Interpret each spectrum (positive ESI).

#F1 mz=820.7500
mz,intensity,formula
577.5248,9,C37H69O4+
575.5099,41,C37H67O4+
549.4938,100,C35H65O4+
547.4779,42,C35H63O4+
535.4781,8,C34H63O4+
523.4781,12,C33H63O4+
521.4619,48,C33H61O4+
237.2242,10,C16H29O+
121.1026,6,C9H13+
95.0867,7,C7H11+
Which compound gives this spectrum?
C51H98NO6+; most likely C51H94O6 as [M+NH4]+. No structure assigned. Class: Glycerolipids. Confidence 0.99. Retention 4406 s.

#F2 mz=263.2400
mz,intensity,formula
263.2397,100,precursor
245.2290,13,C18H29+ (loss of H2O)
161.1341,2,C12H17+ (loss of C6H14O)
149.1338,2,C11H17+ (loss of C7H14O)
137.1338,2,C10H17+ (loss of C8H14O)
133.1026,2,C10H13+ (loss of C8H18O)
123.1182,4,C9H15+ (loss of C9H16O)
121.1025,2,C9H13+ (loss of C9H18O)
109.1023,6,C8H13+ (loss of C10H18O)
95.0866,6,C7H11+ (loss of C11H20O)
Identity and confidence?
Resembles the [M+H-H2O]+ spectrum of FA 14:1 (m/z 209.1900); the precursor differs by +C4H6. (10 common, 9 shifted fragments) That gives C18H31O+. Treat the relationship as a lead only. Retention 4849 s.

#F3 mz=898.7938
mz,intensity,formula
881.7676,100,C57H101O6+ (loss of NH3)
863.8663,9,
627.6075,9,C43H79O2+
625.5702,32,
601.6118,16,
599.4833,18,
577.5398,28,C41H69O+
575.5840,8,C39H75O2+
551.5763,20,C37H75O2+
549.5193,10,
Best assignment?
Ion formula C57H104NO6+; adduct and structure open. Class: Glycerolipids. Confidence 0.94. Retention 4432 s.

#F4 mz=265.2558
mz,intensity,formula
265.2556,100,precursor
247.2448,18,C18H31+ (loss of H2O)
149.1341,7,C11H17+ (loss of C7H16O)
135.1183,9,C10H15+ (loss of C8H18O)
121.1025,7,C9H13+ (loss of C9H20O)
111.1181,9,C8H15+ (loss of C10H18O)
111.0817,5,C7H11O+ (loss of C11H22)
109.1024,10,C8H13+ (loss of C10H20O)
97.1023,15,C7H13+ (loss of C11H20O)
95.0867,11,C7H11+ (loss of C11H22O)
What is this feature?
Level 3: related to the [M+H-H2O]+ ion of Lactobacillic acid, CCCCCCC1CC1CCCCCCCCCC(=O)O, with -CH2 (-14.0157 Da). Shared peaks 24, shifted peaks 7. Ion formula C18H33O+. Retention 4401 s.

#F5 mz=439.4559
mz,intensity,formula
439.4557,100,precursor
153.1290,24,C10H17O+
149.1341,26,C11H17+
139.1132,28,C9H15O+
135.1183,27,C10H15+
125.0974,25,C8H13O+
109.1024,24,C8H13+
103.0765,52,C5H11O2+
97.1023,38,C7H13+
95.0866,25,C7H11+
Which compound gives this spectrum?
C29H59O2+; most likely C29H58O2 as [M+H]+. No structure assigned. Confidence 0.95. Retention 4196 s.
Chance of each structure for C29H58O2 [M+H]+: Methyl octacosanoate, CCCCCCCCCCCCCCCCCCCCCCCCCCCC(=O)OC: 24% | ethyl heptacosanoate, CCCCCCCCCCCCCCCCCCCCCCCCCCC(=O)OCC: 4% | pentyl tetracosanoate, CCCCCCCCCCCCCCCCCCCCCCCC(=O)OCCCCC: 4% | other: 68%

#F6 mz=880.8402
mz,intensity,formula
607.5717,55,C39H75O4+
579.5407,100,C37H71O4+
551.5142,3,
267.2715,7,C18H35O+
239.2399,6,C16H31O+
137.1338,3,
123.1181,6,C9H15+
109.1024,8,C8H13+
97.1023,5,C7H13+
95.0866,11,C7H11+
Best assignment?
triacylglycerol; TG 52:0; C55H106O6; [M+NH4]+. Retention 4538 s.

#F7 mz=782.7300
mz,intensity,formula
764.6152,3,
565.5192,6,C36H69O4+
551.5198,18,
537.4634,90,
523.4852,100,
510.1606,5,
509.4399,100,
495.4989,13,
481.5516,3,
183.9747,3,
Annotation?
[M+NH4]+ of TG 45:0, C48H92O6 (rule-based lipid annotation). Only the total of carbons and double bonds is known. Retention 4420 s.

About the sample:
Species: Mus musculus
MS platform: LTQ Orbitrap Velos
Preparation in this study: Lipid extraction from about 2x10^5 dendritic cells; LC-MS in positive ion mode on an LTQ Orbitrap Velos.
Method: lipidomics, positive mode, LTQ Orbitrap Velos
Treatment: West Nile virus wild type (WNV-NY)
Time: 12 h
Material: dendritic cells
Data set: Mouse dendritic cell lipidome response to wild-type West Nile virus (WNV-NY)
Keywords: omics, proteomics, West Nile virus
